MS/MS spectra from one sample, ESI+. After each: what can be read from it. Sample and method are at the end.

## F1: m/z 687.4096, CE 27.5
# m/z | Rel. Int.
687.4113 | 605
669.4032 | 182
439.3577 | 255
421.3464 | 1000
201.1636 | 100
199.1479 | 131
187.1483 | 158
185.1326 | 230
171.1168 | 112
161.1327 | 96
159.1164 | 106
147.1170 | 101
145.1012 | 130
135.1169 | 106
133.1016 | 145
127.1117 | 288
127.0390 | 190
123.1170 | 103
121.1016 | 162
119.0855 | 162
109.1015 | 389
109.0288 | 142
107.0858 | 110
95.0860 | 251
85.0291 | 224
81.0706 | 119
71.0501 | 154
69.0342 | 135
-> Ion formula C39H59O10+; adduct and structure open. Confidence 0.94.
Peaks:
  687.4113 precursor
  669.4032 C39H57O9+
  439.3577 C30H47O2+
  421.3464 C30H45O+
  201.1636 C15H21+
  199.1479 C15H19+
  187.1483 C14H19+
  185.1326 C14H17+
  171.1168 C13H15+
  161.1327 C12H17+
  159.1164 C12H15+
  147.1170 C11H15+
  145.1012 C11H13+
  135.1169 C10H15+
  133.1016 C10H13+
  127.1117 C8H15O+
  127.0390 C6H7O3+
  123.1170 C9H15+
  121.1016 C9H13+
  119.0855 C9H11+
  109.1015 C8H13+
  109.0288 C6H5O2+
  107.0858 C8H11+
  95.0860 C7H11+
  85.0291 C4H5O2+
  81.0706 C6H9+
  71.0501 C4H7O+
  69.0342 C4H5O+

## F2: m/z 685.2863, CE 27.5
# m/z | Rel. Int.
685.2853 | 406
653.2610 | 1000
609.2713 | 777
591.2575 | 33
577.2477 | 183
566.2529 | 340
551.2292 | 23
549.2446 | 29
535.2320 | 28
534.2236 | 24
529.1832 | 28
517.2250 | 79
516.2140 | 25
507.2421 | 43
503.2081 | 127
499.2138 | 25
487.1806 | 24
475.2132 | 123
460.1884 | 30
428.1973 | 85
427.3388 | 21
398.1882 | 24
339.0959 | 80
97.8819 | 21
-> Unassigned.

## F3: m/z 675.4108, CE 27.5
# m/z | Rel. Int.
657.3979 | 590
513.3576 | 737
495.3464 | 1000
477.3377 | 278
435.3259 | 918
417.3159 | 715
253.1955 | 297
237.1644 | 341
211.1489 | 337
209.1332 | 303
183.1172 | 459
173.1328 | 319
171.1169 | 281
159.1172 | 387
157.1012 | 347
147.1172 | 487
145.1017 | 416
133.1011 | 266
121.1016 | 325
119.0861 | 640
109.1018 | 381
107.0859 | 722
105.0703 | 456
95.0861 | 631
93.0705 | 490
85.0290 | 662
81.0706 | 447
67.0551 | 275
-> Ion formula C38H59O10+; adduct and structure open. Confidence 0.99.
Peaks:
  513.3576 C32H49O5+
  495.3464 C32H47O4+
  477.3377 C32H45O3+
  435.3259 C30H43O2+
  417.3159 C30H41O+
  253.1955 C19H25+
  237.1644 C18H21+
  211.1489 C16H19+
  209.1332 C16H17+
  183.1172 C14H15+
  173.1328 C13H17+
  171.1169 C13H15+
  159.1172 C12H15+
  157.1012 C12H13+
  147.1172 C11H15+
  145.1017 C11H13+
  133.1011 C10H13+
  121.1016 C9H13+
  119.0861 C9H11+
  109.1018 C8H13+
  107.0859 C8H11+
  105.0703 C8H9+
  95.0861 C7H11+
  93.0705 C7H9+
  85.0290 C4H5O2+
  81.0706 C6H9+
  67.0551 C5H7+

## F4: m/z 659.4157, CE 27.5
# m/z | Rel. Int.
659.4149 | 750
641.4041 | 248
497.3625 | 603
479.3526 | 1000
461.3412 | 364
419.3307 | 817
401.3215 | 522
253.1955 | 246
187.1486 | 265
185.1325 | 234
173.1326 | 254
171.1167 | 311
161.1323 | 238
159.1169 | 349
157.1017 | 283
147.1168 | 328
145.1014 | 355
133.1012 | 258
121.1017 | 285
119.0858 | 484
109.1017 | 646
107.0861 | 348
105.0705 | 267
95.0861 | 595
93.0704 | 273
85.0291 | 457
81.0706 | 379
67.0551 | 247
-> Ion formula C38H59O9+; adduct and structure open. Confidence 0.99.
Peaks:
  659.4149 precursor
  641.4041 C38H57O8+
  497.3625 C32H49O4+
  479.3526 C32H47O3+
  461.3412 C32H45O2+
  419.3307 C30H43O+
  401.3215 C30H41+
  253.1955 C19H25+
  187.1486 C14H19+
  185.1325 C14H17+
  173.1326 C13H17+
  171.1167 C13H15+
  161.1323 C12H17+
  159.1169 C12H15+
  157.1017 C12H13+
  147.1168 C11H15+
  145.1014 C11H13+
  133.1012 C10H13+
  121.1017 C9H13+
  119.0858 C9H11+
  109.1017 C8H13+
  107.0861 C8H11+
  105.0705 C8H9+
  95.0861 C7H11+
  93.0704 C7H9+
  85.0291 C4H5O2+
  81.0706 C6H9+
  67.0551 C5H7+

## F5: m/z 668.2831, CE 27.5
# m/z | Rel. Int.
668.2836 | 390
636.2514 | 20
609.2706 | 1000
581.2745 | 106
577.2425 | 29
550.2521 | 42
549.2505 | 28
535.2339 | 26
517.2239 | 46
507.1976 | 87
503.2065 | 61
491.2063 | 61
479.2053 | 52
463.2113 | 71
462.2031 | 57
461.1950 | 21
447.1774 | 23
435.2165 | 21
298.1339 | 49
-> No annotation.

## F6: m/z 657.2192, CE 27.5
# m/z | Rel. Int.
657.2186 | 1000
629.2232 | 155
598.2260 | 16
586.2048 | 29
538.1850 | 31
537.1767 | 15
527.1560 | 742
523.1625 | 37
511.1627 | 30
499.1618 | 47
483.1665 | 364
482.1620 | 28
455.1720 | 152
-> No confident match or formula.

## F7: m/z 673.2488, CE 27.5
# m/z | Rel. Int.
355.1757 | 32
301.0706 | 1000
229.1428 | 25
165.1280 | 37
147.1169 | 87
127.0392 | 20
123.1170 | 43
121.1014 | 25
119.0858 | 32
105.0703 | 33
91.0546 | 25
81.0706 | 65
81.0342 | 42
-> Ion formula C34H41O14+; adduct and structure open. Confidence 0.98.
Peaks:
  301.0706 C16H13O6+
  147.1169 C11H15+
  123.1170 C9H15+
  81.0706 C6H9+
  81.0342 C5H5O+

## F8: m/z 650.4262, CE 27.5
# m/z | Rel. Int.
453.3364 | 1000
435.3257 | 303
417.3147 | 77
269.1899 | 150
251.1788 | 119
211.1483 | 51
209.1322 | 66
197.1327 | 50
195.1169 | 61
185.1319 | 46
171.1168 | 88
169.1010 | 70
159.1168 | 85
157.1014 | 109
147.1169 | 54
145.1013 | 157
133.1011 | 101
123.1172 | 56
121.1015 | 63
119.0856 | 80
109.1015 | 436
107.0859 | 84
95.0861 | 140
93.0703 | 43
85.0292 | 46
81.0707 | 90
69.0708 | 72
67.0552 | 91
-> Likely formula C36H56O9 ([M+NH4]+, ion C36H60NO9+). Confidence 0.98.
Peaks:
  453.3364 C30H45O3+
  269.1899 C19H25O+
  211.1483 C16H19+
  209.1322 C16H17+
  197.1327 C15H17+
  195.1169 C15H15+
  185.1319 C14H17+
  171.1168 C13H15+
  169.1010 C13H13+
  159.1168 C12H15+
  157.1014 C12H13+
  147.1169 C11H15+
  145.1013 C11H13+
  133.1011 C10H13+
  123.1172 C9H15+
  121.1015 C9H13+
  119.0856 C9H11+
  109.1015 C8H13+
  107.0859 C8H11+
  95.0861 C7H11+
  93.0703 C7H9+
  85.0292 C4H5O2+
  81.0707 C6H9+
  69.0708 C5H9+
  67.0552 C5H7+

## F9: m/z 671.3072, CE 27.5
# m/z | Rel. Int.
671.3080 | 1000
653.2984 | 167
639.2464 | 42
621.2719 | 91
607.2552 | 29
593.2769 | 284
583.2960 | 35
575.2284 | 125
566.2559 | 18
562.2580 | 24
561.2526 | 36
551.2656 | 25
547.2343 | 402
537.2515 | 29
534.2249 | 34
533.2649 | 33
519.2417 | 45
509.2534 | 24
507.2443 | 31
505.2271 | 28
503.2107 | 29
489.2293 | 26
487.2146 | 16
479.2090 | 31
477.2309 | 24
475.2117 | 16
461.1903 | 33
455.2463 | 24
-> Likely formula C37H42N4O8 ([M+H]+, ion C37H43N4O8+). Class: Tetrapyrroles and derivatives. Confidence 0.94.
Candidates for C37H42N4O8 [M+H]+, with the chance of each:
  CCC1c2cc3[nH]c(c(C(=O)C(=O)OC)c4nc(cc5[nH]c(cc(n2)C1C)c(C(C)=O)c5C)C(C)C4CCC(=O)OC)c(C(=O)OC)c3C: 23%
  other: 77%
Peaks:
  671.3080 precursor
  653.2984 C37H41N4O7+
  621.2719 C36H37N4O6+
  607.2552 C35H35N4O6+
  593.2769 C35H37N4O5+
  575.2284 C34H31N4O5+
  566.2559 C35H36NO6+
  547.2343 C32H35O8+
  537.2515 C32H33N4O4+
  534.2249 C29H32N3O7+
  533.2649 C31H37N2O6+
  509.2534 C30H37O7+
  505.2271 C36H29N2O+
  461.1903 C35H25O+

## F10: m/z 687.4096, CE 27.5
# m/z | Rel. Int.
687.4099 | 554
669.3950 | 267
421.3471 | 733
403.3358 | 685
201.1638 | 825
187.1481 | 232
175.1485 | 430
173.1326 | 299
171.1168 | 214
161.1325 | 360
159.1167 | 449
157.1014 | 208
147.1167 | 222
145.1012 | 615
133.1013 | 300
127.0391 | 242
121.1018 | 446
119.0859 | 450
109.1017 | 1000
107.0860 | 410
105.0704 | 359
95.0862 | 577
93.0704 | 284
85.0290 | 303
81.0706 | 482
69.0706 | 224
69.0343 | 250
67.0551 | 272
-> Ion formula C39H59O10+; adduct and structure open. Confidence 0.94.
Peaks:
  687.4099 precursor
  421.3471 C30H45O+
  403.3358 C30H43+
  201.1638 C15H21+
  187.1481 C14H19+
  175.1485 C13H19+
  173.1326 C13H17+
  171.1168 C13H15+
  161.1325 C12H17+
  159.1167 C12H15+
  157.1014 C12H13+
  147.1167 C11H15+
  145.1012 C11H13+
  133.1013 C10H13+
  127.0391 C6H7O3+
  121.1018 C9H13+
  119.0859 C9H11+
  109.1017 C8H13+
  107.0860 C8H11+
  105.0704 C8H9+
  95.0862 C7H11+
  93.0704 C7H9+
  85.0290 C4H5O2+
  81.0706 C6H9+
  69.0706 C5H9+
  69.0343 C4H5O+
  67.0551 C5H7+

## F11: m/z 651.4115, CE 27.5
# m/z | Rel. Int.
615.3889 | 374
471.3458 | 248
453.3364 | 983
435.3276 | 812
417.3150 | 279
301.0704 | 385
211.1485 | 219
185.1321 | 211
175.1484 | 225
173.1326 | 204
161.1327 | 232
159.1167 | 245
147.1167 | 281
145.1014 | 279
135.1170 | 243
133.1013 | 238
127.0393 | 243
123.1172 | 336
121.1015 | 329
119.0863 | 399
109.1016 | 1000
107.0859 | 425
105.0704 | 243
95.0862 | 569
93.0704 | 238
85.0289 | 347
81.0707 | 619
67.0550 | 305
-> Ion formula C36H59O10+; adduct and structure open. Confidence 1.00.
Peaks:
  615.3889 C36H55O8+
  453.3364 C30H45O3+
  301.0704 C16H13O6+
  211.1485 C16H19+
  185.1321 C14H17+
  175.1484 C13H19+
  173.1326 C13H17+
  161.1327 C12H17+
  159.1167 C12H15+
  147.1167 C11H15+
  145.1014 C11H13+
  135.1170 C10H15+
  133.1013 C10H13+
  127.0393 C6H7O3+
  123.1172 C9H15+
  121.1015 C9H13+
  119.0863 C9H11+
  109.1016 C8H13+
  107.0859 C8H11+
  105.0704 C8H9+
  95.0862 C7H11+
  93.0704 C7H9+
  85.0289 C4H5O2+
  81.0707 C6H9+
  67.0550 C5H7+

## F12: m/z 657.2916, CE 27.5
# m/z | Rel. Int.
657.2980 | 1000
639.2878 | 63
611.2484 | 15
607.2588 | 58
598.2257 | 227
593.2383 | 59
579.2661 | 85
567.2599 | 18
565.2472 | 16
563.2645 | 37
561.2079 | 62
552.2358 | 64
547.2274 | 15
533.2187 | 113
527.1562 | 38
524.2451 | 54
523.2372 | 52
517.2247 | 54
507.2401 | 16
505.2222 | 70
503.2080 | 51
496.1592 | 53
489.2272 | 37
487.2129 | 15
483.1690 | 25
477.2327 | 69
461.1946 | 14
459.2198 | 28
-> Unknown.

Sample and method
Organism listed for the study: Astragalus membranaceus
Acquired on: Q Exactive
Dataset: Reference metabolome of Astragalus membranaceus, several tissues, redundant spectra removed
